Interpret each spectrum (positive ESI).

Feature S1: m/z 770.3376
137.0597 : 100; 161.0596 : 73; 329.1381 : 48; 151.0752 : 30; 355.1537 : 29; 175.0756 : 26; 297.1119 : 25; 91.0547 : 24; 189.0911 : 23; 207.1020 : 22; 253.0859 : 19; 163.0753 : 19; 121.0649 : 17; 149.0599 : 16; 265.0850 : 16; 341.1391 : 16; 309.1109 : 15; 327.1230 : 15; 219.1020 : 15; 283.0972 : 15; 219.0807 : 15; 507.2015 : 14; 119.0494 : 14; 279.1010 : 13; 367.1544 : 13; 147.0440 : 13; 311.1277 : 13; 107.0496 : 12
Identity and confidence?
Likely formula C40H48O14 ([M+NH4]+, ion C40H52NO14+). (p = 0.98). Collision energy 27.5.
Structure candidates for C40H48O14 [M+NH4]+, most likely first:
  COc1cc(C(O)C(CO)Oc2ccc(C(O)C(CO)Oc3ccc(C4Oc5c(OC)cc(CCCO)cc5C4CO)cc3OC)cc2OC)ccc1O (in silico) (12%)
  not listed (88%)

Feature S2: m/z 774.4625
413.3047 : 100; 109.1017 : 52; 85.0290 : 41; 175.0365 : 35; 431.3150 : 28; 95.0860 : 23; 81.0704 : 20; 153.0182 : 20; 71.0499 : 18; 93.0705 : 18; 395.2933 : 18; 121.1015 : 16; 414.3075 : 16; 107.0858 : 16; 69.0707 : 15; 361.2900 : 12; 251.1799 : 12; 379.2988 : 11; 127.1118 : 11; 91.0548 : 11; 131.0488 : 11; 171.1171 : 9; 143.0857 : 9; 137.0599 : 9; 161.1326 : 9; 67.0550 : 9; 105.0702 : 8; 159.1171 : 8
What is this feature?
Likely formula C39H64O14 ([M+NH4]+, ion C39H68NO14+). Likely class: Steroids and steroid derivatives. (p = 1.00). Collision energy 27.5.

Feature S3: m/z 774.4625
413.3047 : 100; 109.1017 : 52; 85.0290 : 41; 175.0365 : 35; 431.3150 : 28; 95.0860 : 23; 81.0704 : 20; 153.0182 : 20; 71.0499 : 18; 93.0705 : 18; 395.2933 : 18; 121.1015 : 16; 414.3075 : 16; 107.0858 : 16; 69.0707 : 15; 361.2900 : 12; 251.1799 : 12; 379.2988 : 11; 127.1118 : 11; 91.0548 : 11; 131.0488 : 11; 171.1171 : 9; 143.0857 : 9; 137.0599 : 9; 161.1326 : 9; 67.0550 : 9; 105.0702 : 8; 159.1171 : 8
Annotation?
Likely formula C39H64O14 ([M+NH4]+, ion C39H68NO14+). Likely class: Steroids and steroid derivatives. (p = 1.00). Collision energy 27.5.

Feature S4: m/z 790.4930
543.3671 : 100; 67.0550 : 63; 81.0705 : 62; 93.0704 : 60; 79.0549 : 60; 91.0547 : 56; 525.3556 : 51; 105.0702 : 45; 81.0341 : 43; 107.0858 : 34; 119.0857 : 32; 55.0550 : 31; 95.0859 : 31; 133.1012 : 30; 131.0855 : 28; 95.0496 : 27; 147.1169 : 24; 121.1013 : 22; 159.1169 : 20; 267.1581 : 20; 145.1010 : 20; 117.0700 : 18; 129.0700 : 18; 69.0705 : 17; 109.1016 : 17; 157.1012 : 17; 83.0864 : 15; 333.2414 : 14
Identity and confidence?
Formula only (level 4): C40H68O14, [M+NH4]+. Collision energy 27.5.

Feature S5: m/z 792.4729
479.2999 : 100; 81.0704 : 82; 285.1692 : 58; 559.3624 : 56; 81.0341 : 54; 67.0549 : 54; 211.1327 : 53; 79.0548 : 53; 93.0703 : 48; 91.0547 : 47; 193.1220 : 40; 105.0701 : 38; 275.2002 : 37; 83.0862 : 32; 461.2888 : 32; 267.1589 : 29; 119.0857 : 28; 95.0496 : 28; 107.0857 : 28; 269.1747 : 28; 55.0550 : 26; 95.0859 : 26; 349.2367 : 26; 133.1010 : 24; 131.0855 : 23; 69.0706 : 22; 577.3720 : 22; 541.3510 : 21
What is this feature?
Likely formula C39H66O15 ([M+NH4]+, ion C39H70NO15+). (p = 0.94). Collision energy 27.5.

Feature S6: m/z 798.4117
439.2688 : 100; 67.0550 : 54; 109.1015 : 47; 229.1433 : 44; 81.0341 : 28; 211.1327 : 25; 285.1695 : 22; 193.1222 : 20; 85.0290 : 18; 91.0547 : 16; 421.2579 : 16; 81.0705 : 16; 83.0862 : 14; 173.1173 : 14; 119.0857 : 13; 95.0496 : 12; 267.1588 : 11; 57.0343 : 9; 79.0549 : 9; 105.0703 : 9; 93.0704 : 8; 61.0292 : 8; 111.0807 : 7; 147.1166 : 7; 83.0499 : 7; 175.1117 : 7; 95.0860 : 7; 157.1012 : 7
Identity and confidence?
Likely formula C36H60O18 ([M+NH4]+, ion C36H64NO18+). (p = 0.98). Collision energy 27.5.

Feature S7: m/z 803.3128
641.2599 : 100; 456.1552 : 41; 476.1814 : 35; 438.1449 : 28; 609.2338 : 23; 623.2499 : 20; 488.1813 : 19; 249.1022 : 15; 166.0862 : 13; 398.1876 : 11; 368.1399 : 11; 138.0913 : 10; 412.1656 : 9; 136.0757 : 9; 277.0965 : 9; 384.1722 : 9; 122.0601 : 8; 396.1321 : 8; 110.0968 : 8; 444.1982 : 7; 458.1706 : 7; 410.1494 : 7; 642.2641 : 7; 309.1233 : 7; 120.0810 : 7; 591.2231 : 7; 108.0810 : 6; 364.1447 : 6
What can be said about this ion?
Likely formula C41H46N4O13 ([M+H]+, ion C41H47N4O13+). Likely class: Tetrapyrroles and derivatives. (p = 0.99). Collision energy 27.5.

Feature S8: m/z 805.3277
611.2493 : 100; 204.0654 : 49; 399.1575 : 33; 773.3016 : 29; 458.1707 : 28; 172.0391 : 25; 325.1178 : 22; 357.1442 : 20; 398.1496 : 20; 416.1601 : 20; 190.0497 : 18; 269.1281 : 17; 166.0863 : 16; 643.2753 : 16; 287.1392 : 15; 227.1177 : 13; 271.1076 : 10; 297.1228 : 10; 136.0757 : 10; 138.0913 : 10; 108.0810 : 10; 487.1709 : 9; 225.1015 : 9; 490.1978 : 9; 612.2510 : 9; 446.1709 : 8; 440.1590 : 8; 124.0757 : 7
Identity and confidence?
[M+H]+ of C41H48N4O13. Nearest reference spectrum Ep-PxB-5, C=CC1=C(C)C(=Cc2[nH]c(C3c4[nH]c(Cc5[nH]c(C=O)c(C)c5CCOC5OC(CO)C(O)C(O)C5O)c(C)c4C(=O)C3C(=O)OC)c(CCC(=O)O)c2C)NC1=O; the fit is partial, so an isomer is as likely. Collision energy 27.5.

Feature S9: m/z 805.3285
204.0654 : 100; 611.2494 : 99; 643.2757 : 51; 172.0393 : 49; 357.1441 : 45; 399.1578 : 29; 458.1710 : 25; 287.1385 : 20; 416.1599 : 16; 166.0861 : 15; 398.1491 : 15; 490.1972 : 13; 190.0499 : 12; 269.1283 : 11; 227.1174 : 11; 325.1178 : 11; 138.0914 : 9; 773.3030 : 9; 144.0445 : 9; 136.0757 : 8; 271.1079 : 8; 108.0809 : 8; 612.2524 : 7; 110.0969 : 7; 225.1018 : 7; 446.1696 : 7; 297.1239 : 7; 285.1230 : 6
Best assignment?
Formula C41H48N4O13, ion [M+H]+. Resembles Ep-PxB-5 (C=CC1=C(C)C(=Cc2[nH]c(C3c4[nH]c(Cc5[nH]c(C=O)c(C)c5CCOC5OC(CO)C(O)C(O)C5O)c(C)c4C(=O)C3C(=O)OC)c(CCC(=O)O)c2C)NC1=O) but not peak for peak; possibly an isomer. Collision energy 27.5.

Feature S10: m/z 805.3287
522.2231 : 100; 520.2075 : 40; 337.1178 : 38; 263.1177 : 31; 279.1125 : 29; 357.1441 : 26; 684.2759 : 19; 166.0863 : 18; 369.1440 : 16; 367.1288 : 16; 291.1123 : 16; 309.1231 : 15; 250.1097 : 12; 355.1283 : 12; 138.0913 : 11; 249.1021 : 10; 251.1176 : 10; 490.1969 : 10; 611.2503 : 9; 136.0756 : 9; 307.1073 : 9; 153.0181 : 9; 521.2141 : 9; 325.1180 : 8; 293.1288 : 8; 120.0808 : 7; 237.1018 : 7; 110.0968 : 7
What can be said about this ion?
Likely formula C41H48N4O13 ([M+H]+, ion C41H49N4O13+). Likely class: Tetrapyrroles and derivatives. (p = 0.94). Collision energy 27.5.

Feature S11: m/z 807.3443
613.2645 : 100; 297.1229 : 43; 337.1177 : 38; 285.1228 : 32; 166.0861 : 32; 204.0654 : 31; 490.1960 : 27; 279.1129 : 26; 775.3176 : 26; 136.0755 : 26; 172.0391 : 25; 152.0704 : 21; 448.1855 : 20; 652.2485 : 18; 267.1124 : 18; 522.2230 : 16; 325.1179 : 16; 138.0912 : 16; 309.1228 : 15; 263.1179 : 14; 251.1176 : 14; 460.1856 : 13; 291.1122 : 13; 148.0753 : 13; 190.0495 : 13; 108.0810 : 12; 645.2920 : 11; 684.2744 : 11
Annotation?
Likely formula C41H50N4O13 ([M+H]+, ion C41H51N4O13+). Likely class: Tetrapyrroles and derivatives. (p = 0.98). Collision energy 27.5.
Structure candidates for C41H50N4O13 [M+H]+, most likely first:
  C=CC1=C(C)C(Cc2[nH]c(C3c4[nH]c(Cc5[nH]c(C=O)c(C)c5CCOC5OC(CO)C(O)C(O)C5O)c(C)c4C(=O)C3C(=O)OC)c(CCC(=O)O)c2C)NC1=O (47%)
  not listed (53%)

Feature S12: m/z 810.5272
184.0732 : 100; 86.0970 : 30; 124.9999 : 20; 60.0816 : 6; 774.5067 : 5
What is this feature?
Composition C44H77NO10P+; not identified further. Likely class: Glycerophospholipids. (p = 0.99). Collision energy 27.5.
Structure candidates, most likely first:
  CCCCCC=CCC1C=CC(=O)C1=CC1OC1CCCC(=O)OC(COC(=O)CCCCCCCCCCCCCCC)COP(=O)(O)OCC[N+](C)(C)C as [M]+ (9%)
  CCC=CCC=CC=CC(O)CCCCCCCC(=O)OCC(COP(=O)(O)OCC[N+](C)(C)C)OC(=O)CCCCCCCCc1oc(CCC)c(C)c1C as [M+H]+ (5%)
  CCC=CCC=CC=CC(O)CCCCCCCC(=O)OC(COC(=O)CCCCCCCCc1oc(CCC)c(C)c1C)COP(=O)(O)OCC[N+](C)(C)C as [M+H]+ (4%)
  CCC=CCC(O)C=CC=CCCCCCCCC(=O)OCC(COP(=O)(O)OCC[N+](C)(C)C)OC(=O)CCCCCCCCc1oc(CCC)c(C)c1C as [M+H]+ (3%)
  not listed (79%)

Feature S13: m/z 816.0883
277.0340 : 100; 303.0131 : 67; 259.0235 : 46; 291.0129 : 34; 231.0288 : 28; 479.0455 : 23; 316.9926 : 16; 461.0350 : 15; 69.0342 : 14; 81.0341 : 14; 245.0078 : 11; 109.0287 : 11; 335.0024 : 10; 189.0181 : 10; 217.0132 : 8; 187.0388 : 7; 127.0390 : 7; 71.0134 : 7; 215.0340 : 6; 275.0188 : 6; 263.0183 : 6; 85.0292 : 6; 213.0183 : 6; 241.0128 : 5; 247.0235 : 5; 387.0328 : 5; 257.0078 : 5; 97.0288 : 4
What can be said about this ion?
Likely formula C34H22O23 ([M+NH4]+, ion C34H26NO23+). Likely class: Tannins. (p = 0.94). Collision energy 27.5.

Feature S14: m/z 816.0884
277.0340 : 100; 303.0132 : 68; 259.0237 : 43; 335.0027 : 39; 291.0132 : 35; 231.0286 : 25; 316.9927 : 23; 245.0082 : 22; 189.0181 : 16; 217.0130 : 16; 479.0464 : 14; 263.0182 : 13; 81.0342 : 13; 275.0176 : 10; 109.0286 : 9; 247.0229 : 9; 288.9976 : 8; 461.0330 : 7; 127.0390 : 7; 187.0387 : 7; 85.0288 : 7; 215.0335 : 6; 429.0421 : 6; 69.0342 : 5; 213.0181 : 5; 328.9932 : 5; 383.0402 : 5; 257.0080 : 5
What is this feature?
Likely formula C34H22O23 ([M+NH4]+, ion C34H26NO23+). Likely class: Tannins. (p = 0.94). Collision energy 27.5.

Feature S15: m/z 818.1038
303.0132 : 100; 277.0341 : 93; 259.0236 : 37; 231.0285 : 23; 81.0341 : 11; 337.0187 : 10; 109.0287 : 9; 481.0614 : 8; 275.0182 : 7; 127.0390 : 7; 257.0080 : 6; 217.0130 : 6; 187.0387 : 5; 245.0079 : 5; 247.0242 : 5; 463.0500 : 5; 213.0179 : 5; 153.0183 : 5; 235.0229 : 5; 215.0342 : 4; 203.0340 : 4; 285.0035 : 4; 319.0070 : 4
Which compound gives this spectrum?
Level 3: related to the [M+NH4]+ ion of Pedunculagin, O=CC1OC(=O)c2cc(O)c(O)c(O)c2-c2c(cc(O)c(O)c2O)C(=O)OC1C1OC(=O)c2cc(O)c(O)c(O)c2-c2c(cc(O)c(O)c2O)C(=O)OCC1O, with +O (+15.9949 Da). 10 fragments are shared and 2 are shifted. So [M+NH4]+ of C34H24O23. The scaffold is a hypothesis. Collision energy 27.5.

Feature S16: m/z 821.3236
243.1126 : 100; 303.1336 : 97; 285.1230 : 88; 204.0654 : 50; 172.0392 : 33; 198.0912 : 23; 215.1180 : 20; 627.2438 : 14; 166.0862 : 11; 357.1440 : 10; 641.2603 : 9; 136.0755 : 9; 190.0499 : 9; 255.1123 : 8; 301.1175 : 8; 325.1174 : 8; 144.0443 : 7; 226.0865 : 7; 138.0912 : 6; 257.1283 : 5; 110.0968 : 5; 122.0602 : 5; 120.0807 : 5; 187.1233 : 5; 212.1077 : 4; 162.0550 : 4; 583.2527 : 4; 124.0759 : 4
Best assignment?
Likely formula C41H48N4O14 ([M+H]+, ion C41H49N4O14+). Likely class: Tetrapyrroles and derivatives. (p = 0.95). Collision energy 27.5.

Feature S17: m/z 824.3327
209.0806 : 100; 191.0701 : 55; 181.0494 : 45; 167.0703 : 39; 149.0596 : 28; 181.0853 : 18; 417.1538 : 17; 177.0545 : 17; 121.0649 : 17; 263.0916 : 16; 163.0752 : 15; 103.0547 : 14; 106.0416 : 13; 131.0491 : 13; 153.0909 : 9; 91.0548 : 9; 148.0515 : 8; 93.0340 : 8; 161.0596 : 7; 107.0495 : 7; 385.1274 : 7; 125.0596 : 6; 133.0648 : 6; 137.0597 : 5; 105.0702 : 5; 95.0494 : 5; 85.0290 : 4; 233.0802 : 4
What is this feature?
Likely formula C39H50O18 ([M+NH4]+, ion C39H54NO18+). Likely class: Lignan glycosides. (p = 0.99). Collision energy 27.5.

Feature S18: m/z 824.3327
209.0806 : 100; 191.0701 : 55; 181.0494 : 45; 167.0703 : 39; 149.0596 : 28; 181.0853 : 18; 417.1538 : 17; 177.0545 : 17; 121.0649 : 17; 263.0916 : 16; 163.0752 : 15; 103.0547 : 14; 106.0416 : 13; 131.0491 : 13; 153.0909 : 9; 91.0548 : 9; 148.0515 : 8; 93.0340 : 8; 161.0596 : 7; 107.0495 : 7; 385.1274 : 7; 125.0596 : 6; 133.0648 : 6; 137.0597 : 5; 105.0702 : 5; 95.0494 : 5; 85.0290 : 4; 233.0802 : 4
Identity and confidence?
Likely formula C39H50O18 ([M+NH4]+, ion C39H54NO18+). Likely class: Lignan glycosides. (p = 0.94). Collision energy 27.5.
Structure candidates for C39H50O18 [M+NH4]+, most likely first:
  COc1cc(C2OCC3C(c4cc(OC)c(OC(CO)C(O)c5cc(OC)c(OC6OC(CO)C(O)C(O)C6O)c(OC)c5)c(OC)c4)OCC23)cc(OC)c1O (9%)
  COc1cc(C(O)C(CO)Oc2c(OC)cc(C3OCC4C(c5cc(OC)c(OC6OC(CO)C(O)C(O)C6O)c(OC)c5)OCC34)cc2OC)cc(OC)c1O (7%)
  not listed (84%)

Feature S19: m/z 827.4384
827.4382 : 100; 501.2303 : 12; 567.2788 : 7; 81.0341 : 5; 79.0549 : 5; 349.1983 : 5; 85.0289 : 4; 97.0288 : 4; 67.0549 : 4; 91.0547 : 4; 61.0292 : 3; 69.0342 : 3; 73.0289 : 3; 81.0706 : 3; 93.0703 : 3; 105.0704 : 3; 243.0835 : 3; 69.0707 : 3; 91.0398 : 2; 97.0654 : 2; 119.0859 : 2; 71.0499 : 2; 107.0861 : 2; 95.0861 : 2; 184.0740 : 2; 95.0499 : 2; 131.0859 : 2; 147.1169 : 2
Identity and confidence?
Likely formula C40H68O16 ([M+Na]+, ion C40H68NaO16+). (p = 0.92). Collision energy 27.5.

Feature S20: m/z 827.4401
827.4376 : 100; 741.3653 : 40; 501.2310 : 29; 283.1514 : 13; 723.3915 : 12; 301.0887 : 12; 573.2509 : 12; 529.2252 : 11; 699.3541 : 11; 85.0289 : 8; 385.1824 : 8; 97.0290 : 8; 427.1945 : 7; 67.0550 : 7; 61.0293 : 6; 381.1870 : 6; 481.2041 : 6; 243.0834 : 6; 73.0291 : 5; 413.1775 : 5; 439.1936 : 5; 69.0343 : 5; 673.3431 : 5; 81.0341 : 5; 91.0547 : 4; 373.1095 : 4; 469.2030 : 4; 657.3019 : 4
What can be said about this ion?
Likely formula C40H68O16 ([M+Na]+, ion C40H68NaO16+). (p = 0.95). Collision energy 27.5.

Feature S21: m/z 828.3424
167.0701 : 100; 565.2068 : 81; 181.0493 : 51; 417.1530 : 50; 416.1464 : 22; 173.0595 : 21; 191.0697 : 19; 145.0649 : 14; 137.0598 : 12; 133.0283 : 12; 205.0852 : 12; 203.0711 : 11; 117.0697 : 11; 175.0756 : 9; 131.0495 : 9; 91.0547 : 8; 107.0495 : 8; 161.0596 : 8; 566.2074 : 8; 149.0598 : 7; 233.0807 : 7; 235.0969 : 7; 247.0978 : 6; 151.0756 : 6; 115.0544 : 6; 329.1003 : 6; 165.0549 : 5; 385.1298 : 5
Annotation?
Composition C42H54NO16+; not identified further. (p = 0.98). Collision energy 27.5.

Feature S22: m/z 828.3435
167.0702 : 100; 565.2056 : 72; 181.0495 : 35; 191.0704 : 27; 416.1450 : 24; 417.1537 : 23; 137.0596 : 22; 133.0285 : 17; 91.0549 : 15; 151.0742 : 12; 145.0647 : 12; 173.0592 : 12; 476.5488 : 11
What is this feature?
Composition C42H54NO16+; not identified further. (p = 0.98). Collision energy 27.5.

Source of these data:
Species named by the depositors: Stachyurus yunnanensis
MS platform: Q Exactive
Dataset: Reference metabolome of Stachyurus yunnanensis, several tissues, redundant spectra removed
